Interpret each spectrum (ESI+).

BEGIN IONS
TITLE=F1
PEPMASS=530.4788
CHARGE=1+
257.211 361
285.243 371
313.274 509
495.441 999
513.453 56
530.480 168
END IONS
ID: Lipid: DG 28:0 (C31H60O5, [M+NH4]+). Retention 6.8 min.

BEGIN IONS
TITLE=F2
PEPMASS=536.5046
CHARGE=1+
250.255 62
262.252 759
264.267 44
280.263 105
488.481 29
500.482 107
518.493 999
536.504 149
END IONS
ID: Likely formula C34H65NO3 ([M+H]+, ion C34H66NO3+). Class: Sphingolipids. (p = 1.00). Retention 6.4 min.

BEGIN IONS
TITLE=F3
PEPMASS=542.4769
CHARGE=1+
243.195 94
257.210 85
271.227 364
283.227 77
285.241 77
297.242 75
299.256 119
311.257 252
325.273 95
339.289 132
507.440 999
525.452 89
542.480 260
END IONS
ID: diacylglycerol; DG 29:1; C32H60O5; [M+NH4]+. Retention 6.6 min.

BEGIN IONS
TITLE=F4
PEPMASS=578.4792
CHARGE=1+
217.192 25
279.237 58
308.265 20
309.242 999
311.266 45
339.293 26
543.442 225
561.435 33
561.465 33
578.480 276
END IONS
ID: Level 3: DG 16:2_16:2 | C35H60O5 | [M+NH4]+. Retention 6.7 min.

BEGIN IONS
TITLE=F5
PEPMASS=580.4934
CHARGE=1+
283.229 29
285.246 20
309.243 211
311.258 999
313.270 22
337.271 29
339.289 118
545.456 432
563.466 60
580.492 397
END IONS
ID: Head-group and chain ions give diacylglycerol: DG 16:1_16:2, C35H62O5, [M+NH4]+. Retention 6.9 min.

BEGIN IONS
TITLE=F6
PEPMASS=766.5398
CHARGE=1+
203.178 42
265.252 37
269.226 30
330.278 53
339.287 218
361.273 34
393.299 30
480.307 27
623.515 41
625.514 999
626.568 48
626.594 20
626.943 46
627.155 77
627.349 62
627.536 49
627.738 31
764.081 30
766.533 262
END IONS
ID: Composition C43H77NO8P+; not identified further. Class: Glycerophospholipids. (p = 1.00). Retention 6.6 min.

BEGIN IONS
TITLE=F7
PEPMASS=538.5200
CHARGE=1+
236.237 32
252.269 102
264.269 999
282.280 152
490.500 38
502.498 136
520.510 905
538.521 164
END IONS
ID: Fragments are those of a ceramide. Mass fits Cer 18:1;O2/16:0, C34H67NO3, as [M+H]+. Retention 6.9 min.

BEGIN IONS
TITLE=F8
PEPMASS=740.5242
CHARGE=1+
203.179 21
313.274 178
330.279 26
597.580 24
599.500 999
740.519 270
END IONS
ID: Level 3: PE 36:4 | C41H74NO8P | [M+H]+. Retention 6.5 min.

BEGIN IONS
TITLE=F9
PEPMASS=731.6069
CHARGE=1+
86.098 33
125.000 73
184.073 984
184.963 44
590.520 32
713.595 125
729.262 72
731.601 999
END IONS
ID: [M+H]+ of SM 36:1;O2, C41H83N2O6P (rule-based lipid annotation). Retention 6.6 min.

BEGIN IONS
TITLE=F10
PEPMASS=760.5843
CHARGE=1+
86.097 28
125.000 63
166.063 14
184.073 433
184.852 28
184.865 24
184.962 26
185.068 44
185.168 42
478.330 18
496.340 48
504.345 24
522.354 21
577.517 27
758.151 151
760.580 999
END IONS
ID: [M+H]+ of PC 34:1, C42H82NO8P (rule-based lipid annotation). Retention 6.8 min.

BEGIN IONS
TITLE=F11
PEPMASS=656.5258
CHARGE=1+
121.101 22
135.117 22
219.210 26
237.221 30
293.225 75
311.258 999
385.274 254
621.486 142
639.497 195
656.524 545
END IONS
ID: [M+NH4]+ of DG 16:1_22:6, C41H66O5 (rule-based lipid annotation). Retention 7.1 min.

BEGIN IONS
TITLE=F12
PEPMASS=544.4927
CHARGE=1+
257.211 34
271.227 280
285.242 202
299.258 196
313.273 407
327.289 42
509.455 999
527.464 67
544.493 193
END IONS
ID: DG 29:0, C32H62O5, [M+NH4]+; diacylglycerol by its class-specific fragments. Retention 7.0 min.

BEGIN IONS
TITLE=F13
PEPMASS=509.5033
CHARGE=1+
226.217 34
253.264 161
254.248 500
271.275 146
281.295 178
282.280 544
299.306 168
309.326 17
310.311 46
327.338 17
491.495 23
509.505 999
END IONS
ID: Likely formula C32H64N2O2 ([M+H]+, ion C32H65N2O2+). Class: Fatty Acyls. (p = 0.94). Retention 6.5 min.
Chance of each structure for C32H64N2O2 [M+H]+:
  N-[2-(tetradecanoylamino)ethyl]hexadecanamide, CCCCCCCCCCCCCCCC(=O)NCCNC(=O)CCCCCCCCCCCCC: 0.50
  something else: 0.50

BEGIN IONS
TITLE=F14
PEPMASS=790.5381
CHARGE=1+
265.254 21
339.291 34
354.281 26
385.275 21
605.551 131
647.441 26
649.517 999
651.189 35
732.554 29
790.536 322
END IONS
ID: PE 40:7, C45H76NO8P, [M+H]+; phosphatidylethanolamine by its class-specific fragments. Sum composition; the individual chains are not resolved. Retention 6.4 min.

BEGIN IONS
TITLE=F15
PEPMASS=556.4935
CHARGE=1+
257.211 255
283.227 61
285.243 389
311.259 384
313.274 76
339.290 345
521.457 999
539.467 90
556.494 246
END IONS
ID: DG 30:1, C33H62O5, [M+NH4]+; diacylglycerol by its class-specific fragments. Retention 6.9 min.

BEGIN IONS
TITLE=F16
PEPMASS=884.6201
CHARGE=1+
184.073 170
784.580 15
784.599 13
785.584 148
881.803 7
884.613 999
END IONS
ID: PC 44:9, C52H86NO8P, [M+H]+; phosphatidylcholine by its class-specific fragments. Only the total of carbons and double bonds is known. Retention 6.7 min.

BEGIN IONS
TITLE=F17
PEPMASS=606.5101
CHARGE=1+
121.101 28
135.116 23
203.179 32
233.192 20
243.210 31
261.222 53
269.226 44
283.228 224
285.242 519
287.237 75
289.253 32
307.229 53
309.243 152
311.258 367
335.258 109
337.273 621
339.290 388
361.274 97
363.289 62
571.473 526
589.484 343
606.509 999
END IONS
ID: Level 3: DG 34:4 | C37H64O5 | [M+NH4]+. Sum composition; the individual chains are not resolved. Retention 7.0 min.

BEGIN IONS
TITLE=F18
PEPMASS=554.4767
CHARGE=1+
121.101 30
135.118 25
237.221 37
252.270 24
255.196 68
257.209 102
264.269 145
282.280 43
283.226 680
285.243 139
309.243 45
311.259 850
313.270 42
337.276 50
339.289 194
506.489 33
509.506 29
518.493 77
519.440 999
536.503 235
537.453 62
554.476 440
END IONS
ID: Head-group and chain ions give diacylglycerol: DG 14:1_16:1, C33H60O5, [M+NH4]+. Retention 6.5 min.

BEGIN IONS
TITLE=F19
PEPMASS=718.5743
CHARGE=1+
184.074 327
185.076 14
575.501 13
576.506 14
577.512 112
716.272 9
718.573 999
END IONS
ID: Level 3: PC O-32:1 | C40H80NO7P | [M+H]+. Retention 6.7 min.

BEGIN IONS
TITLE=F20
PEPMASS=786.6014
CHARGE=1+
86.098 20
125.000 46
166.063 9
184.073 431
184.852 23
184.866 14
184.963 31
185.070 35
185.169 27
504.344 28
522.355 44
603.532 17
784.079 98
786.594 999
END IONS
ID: Lipid: PC 36:2 (C44H84NO8P, [M+H]+). Retention 6.9 min.

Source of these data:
Organism: Homo sapiens
Material: cultured liver cells
Method: positive mode QTOF
Strain: Huh-7
Study: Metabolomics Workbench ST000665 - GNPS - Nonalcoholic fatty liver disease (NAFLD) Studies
